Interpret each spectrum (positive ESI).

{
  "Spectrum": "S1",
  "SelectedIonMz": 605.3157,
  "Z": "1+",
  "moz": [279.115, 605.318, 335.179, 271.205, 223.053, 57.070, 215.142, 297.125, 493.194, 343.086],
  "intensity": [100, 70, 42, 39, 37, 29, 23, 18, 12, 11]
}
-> Formula C33H50O6P2, ion [M+H]+. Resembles Bis (2,4-di-tert-butylphenyl) pentaerythritol diphosphite (CC(C)(C)c1ccc(OP2OCC3(CO2)COP(Oc2ccc(C(C)(C)C)cc2C(C)(C)C)OC3)c(C(C)(C)C)c1) but not peak for peak; possibly an isomer. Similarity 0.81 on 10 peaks. It comes off at 5.3 min.
Peak assignments: m/z 215.142 C15H19O+; m/z 271.205 C19H27O+; m/z 605.318 C33H51O6P2+ precursor

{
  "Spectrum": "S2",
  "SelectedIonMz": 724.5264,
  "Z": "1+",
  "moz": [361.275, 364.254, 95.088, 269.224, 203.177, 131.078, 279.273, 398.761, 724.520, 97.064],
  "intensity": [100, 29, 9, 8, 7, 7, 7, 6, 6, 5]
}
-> Ion formula C41H75NO7P+; adduct and structure open. Likely class: Glycerophospholipids. (p = 0.99). It comes off at 5.6 min.
Peak assignments: m/z 97.064 C6H9O+; m/z 269.224 C20H29+; m/z 361.275 C26H35N+•; m/z 724.520 C41H75NO7P+ precursor

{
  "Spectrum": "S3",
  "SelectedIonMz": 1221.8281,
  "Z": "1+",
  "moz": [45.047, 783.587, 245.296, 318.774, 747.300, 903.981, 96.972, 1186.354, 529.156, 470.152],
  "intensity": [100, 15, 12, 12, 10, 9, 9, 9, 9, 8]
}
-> Unknown. It comes off at 5.7 min.

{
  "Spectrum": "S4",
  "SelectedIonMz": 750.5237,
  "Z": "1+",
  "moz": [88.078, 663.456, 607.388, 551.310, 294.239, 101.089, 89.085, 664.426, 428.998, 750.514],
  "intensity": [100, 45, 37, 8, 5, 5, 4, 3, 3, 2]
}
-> Unknown. It comes off at 6.1 min.

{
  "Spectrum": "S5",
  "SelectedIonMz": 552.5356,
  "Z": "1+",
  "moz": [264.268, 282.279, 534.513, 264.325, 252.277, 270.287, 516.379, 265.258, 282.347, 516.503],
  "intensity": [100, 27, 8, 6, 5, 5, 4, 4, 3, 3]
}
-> Fragments are those of a ceramide. Mass fits Cer 18:1;O2/17:0, C35H69NO3, as [M+H]+. It comes off at 6.2 min.
Peak assignments: m/z 264.268 C18H34N+; m/z 282.279 C18H36NO+

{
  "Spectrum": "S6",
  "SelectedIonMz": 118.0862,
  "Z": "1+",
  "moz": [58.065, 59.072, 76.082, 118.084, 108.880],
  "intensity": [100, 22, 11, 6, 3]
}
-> Ion formula C5H12NO2+; adduct and structure open. (p = 1.00). It comes off at 6.3 min.
Peak assignments: m/z 58.065 C3H8N+ (C2H4O2 lost); m/z 118.084 C5H12NO2+ precursor

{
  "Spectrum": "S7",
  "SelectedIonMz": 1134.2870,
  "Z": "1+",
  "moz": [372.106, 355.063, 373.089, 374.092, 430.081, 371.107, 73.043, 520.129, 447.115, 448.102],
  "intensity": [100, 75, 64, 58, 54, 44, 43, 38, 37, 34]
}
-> No annotation. It comes off at 8.0 min.

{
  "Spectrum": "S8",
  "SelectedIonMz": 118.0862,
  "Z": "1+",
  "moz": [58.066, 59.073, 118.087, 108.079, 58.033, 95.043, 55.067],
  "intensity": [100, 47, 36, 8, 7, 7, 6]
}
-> Ion formula C5H12NO2+; adduct and structure open. Likely class: Carboxylic acids and derivatives. (p = 1.00). It comes off at 8.3 min.
Peak assignments: m/z 58.066 C3H8N+ (C2H4O2 lost); m/z 118.087 C5H12NO2+ precursor

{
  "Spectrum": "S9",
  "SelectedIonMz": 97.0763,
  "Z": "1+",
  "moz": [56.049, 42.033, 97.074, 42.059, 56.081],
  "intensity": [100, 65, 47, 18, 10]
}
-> Ion formula C5H9N2+; adduct and structure open. (p = 0.99). It comes off at 8.4 min.
Peak assignments: m/z 42.033 C2H4N+ (C3H5N lost); m/z 56.049 C3H6N+ (C2H3N lost)

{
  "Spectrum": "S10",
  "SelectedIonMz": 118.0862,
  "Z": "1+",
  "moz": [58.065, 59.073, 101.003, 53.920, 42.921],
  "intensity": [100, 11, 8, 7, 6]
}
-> Ion formula C5H12NO2+; adduct and structure open. (p = 1.00). It comes off at 8.4 min.
Peak assignments: m/z 58.065 C3H8N+ (C2H4O2 lost)

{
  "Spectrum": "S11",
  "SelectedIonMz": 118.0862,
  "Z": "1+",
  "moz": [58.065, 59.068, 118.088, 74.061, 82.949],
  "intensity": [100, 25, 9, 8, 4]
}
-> Ion formula C5H12NO2+; adduct and structure open. (p = 0.99). It comes off at 8.7 min.
Peak assignments: m/z 58.065 C3H8N+ (C2H4O2 lost)

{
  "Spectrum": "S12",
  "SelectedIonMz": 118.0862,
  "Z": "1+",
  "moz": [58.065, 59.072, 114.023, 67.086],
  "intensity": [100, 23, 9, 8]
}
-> Ion formula C5H12NO2+; adduct and structure open. (p = 1.00). It comes off at 8.9 min.
Peak assignments: m/z 58.065 C3H8N+ (C2H4O2 lost)

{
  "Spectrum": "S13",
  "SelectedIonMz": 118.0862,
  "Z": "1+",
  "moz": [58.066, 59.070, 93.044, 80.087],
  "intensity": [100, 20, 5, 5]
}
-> Ion formula C5H12NO2+; adduct and structure open. (p = 1.00). It comes off at 9.1 min.
Peak assignments: m/z 58.066 C3H8N+ (C2H4O2 lost)

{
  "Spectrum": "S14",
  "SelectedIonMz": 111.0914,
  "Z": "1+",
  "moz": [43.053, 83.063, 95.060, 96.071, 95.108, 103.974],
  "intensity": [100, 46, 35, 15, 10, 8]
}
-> Ion formula C6H11N2+; adduct and structure open. (p = 0.97). It comes off at 9.6 min.
Peak assignments: m/z 43.053 C3H7+ (C3H4N2 lost); m/z 95.060 C5H7N2+ (CH4 lost)

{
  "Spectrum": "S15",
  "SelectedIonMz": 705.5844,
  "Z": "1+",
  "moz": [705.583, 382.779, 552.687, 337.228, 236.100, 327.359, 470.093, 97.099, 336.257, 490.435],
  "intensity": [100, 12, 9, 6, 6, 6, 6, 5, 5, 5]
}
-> No confident match or formula. It comes off at 10.0 min.

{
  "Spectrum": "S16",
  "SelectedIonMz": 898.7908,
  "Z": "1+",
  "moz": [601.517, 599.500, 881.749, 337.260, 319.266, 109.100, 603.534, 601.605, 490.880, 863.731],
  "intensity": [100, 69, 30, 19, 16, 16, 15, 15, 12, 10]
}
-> Level 3: TG 54:5 | C57H100O6 | [M+NH4]+. It comes off at 10.3 min.
Peak assignments: m/z 109.100 C8H13+; m/z 337.260 C20H35NO3+•; m/z 599.500 C39H67O4+; m/z 601.517 C39H69O4+; m/z 603.534 C39H71O4+

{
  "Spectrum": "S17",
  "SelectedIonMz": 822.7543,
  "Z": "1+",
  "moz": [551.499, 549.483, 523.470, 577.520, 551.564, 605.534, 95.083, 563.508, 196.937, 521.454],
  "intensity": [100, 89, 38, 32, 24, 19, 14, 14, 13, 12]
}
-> Ion formula C51H100NO6+; adduct and structure open. Likely class: Glycerolipids. (p = 1.00). It comes off at 10.7 min.
Peak assignments: m/z 521.454 C33H61O4+; m/z 523.470 C33H63O4+; m/z 549.483 C35H65O4+; m/z 551.499 C35H67O4+; m/z 577.520 C37H69O4+; m/z 605.534 C38H71NO4+•

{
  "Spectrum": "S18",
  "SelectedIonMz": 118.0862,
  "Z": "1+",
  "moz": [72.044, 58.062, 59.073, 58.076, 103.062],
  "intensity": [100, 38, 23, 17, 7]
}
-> Ion formula C5H12NO2+; adduct and structure open. (p = 1.00). It comes off at 10.7 min.
Peak assignments: m/z 72.044 C3H6NO+ (C2H6O lost)

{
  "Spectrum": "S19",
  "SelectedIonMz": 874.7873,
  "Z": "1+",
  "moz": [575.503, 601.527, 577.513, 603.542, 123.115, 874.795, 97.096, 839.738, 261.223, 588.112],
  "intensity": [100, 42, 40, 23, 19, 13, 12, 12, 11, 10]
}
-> Ion formula C55H104NO6+; adduct and structure open. Likely class: Glycerolipids. (p = 0.99). It comes off at 10.7 min.
Peak assignments: m/z 575.503 C37H67O4+; m/z 577.513 C37H69O4+

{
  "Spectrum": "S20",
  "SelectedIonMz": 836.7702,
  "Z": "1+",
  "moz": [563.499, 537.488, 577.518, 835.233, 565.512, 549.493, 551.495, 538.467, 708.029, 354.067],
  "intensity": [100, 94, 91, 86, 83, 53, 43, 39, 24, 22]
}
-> triacylglycerol; TG 49:1; C52H98O6; [M+NH4]+. It comes off at 10.7 min.
Peak assignments: m/z 537.488 C34H65O4+; m/z 563.499 C36H67O4+; m/z 577.518 C37H69O4+

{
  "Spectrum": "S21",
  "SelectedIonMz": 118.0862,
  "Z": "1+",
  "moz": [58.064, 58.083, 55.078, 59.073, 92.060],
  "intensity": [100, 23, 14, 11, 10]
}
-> Ion formula C5H12NO2+; adduct and structure open. (p = 0.96). It comes off at 11.6 min.
Peak assignments: m/z 58.064 C3H8N+ (C2H4O2 lost)

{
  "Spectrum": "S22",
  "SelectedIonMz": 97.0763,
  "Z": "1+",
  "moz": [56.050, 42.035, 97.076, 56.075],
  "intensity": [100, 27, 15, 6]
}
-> Ion formula C5H9N2+; adduct and structure open. (p = 0.99). It comes off at 12.6 min.
Peak assignments: m/z 56.050 C3H6N+ (C2H3N lost); m/z 97.076 C5H9N2+ precursor

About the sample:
Preparation in this study: Urine frozen at -80 C; analysed by Q-TOF LC-MS/MS in positive mode; pooled group samples injected at two volumes.
Sample: run type: pooled QC; method: Q-TOF LC-MS/MS positive mode
Project: Metabolomics Workbench ST000329 - GNPS - Minimal change disease and focal segmental sclerosis in urine
Accession: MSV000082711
